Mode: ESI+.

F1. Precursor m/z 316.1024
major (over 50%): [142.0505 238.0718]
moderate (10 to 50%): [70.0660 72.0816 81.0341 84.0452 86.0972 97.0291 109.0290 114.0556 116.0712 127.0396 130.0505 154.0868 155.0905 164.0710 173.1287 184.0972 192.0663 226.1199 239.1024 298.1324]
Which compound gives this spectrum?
Peaks explained: 238.0718 C11H12NO5+, 142.0505 C6H8NO3+. The ion is C13H18NO8+. Estimated probability 0.98. Eluted at 5.7 min.

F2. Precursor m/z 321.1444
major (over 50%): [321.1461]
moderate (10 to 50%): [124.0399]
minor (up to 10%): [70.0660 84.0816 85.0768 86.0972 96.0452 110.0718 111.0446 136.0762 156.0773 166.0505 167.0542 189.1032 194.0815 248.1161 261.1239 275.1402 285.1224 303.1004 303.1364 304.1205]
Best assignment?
Peaks explained: 303.1364 C16H19N2O4+, 124.0399 C6H6NO2+, 70.0660 C4H8N+. The ion is C16H21N2O5+. Estimated probability 0.95. Eluted at 5.7 min.

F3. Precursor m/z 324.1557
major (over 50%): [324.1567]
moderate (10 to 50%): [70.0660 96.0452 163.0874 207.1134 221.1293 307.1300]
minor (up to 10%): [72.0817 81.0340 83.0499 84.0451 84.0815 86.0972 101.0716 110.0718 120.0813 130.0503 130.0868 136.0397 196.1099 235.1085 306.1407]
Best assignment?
Fragments: 221.1293 C12H17N2O2+, 207.1134 C11H15N2O2+, 96.0452 C5H6NO+. The ion is C15H22N3O5+. Estimated probability 0.97. Eluted at 5.7 min.

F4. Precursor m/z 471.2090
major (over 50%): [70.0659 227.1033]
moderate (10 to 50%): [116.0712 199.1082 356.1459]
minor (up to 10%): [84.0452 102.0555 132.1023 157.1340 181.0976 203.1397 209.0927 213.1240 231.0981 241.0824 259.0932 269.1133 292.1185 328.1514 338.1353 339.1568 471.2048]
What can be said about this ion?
Peaks explained: 227.1033 C10H15N2O4+, 199.1082 C9H15N2O3+, 70.0659 C4H8N+. C20H31N4O9+; most likely C20H30N4O9 as [M+H]+. No structure assigned. Likely class: Polypeptides. Estimated probability 1.00. Eluted at 5.7 min.

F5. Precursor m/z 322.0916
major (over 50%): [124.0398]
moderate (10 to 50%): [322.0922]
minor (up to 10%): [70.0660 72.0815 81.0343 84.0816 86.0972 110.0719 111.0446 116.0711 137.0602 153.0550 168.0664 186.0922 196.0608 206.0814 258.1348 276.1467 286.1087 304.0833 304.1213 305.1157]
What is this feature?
Best ion formula, uncertain: C15H16NO7+. Estimated probability 0.84. Eluted at 5.7 min.

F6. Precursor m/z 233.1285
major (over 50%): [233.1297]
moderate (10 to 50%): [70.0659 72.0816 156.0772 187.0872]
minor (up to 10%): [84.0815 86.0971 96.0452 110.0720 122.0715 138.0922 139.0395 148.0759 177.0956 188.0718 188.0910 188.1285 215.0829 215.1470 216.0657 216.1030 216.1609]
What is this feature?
Assigned ions: 187.0872 C11H11N2O+, 138.0922 C8H12NO+, 96.0452 C5H6NO+, 86.0971 C5H12N+, 72.0816 C4H10N+, 70.0659 C4H8N+. The ion is C13H17N2O2+. Estimated probability 0.98. Eluted at 5.7 min.

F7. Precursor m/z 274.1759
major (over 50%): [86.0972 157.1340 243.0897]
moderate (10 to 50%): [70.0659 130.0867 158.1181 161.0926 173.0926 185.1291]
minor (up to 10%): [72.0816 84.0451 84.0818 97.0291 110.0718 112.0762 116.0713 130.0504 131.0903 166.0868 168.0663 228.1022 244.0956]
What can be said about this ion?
Assigned ions: 185.1291 C9H17N2O2+, 173.0926 C7H13N2O3+, 161.0926 C6H13N2O3+, 158.1181 C8H16NO2+, 157.1340 C8H17N2O+, 86.0972 C5H12N+. C12H24N3O4+; most likely C12H23N3O4 as [M+H]+. No structure assigned. Estimated probability 0.98. Eluted at 5.7 min.

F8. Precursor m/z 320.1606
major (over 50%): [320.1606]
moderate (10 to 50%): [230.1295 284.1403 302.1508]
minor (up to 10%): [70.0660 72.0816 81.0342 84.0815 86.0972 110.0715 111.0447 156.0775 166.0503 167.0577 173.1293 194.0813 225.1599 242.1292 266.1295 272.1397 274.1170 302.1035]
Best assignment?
Assigned ions: 302.1508 C16H20N3O3+, 230.1295 C13H16N3O+. Formula C16H21N3O4 ([M+H]+), rings plus double bonds: 8. No structure assigned. Eluted at 5.7 min.

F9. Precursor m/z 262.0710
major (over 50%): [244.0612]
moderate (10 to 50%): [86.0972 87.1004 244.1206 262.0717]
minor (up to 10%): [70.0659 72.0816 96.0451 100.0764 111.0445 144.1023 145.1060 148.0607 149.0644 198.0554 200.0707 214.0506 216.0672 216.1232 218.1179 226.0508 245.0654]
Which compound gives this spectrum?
C13H12NO5+; most likely C13H11NO5 as [M+H]+. No structure assigned. Estimated probability 0.95. Eluted at 5.7 min.

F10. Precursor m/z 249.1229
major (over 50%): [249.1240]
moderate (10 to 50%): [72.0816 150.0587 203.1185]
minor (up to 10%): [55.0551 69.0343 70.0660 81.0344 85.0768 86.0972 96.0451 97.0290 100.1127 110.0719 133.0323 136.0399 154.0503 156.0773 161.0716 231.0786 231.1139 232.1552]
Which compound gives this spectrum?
Fragment formulas: 231.1139 C13H15N2O2+, 203.1185 C12H15N2O+, 154.0503 C7H8NO3+, 85.0768 C4H9N2+, 72.0816 C4H10N+, 55.0551 C4H7+. Best ion formula, uncertain: C13H17N2O3+. Estimated probability 0.83. Eluted at 5.7 min.

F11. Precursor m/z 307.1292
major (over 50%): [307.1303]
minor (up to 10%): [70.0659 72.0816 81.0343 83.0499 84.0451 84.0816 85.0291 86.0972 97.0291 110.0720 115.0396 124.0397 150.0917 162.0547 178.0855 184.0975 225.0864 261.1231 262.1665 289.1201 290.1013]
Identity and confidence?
Assigned ions: 289.1201 C15H17N2O4+, 70.0659 C4H8N+. The ion is C15H19N2O5+. Estimated probability 0.96. Eluted at 5.7 min.

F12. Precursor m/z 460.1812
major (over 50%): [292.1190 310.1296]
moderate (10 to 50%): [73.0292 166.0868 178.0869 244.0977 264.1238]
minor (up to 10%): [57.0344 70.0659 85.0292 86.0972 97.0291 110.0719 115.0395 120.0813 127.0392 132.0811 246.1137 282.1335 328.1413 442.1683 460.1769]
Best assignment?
Peaks explained: 310.1296 C15H20NO6+, 292.1190 C15H18NO5+, 166.0868 C9H12NO2+. The ion is C20H30NO11+. Likely class: Carboxylic acids and derivatives. Estimated probability 1.00. Eluted at 5.7 min.

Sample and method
Source given for the study: cereal vinegar sediment (food)
Acquired on: Q Exactive HF-X
This injection: extract: 80% methanol; method: positive mode, HSS T3, Q Exactive HF-X; material: cereal vinegar sediment
Dataset: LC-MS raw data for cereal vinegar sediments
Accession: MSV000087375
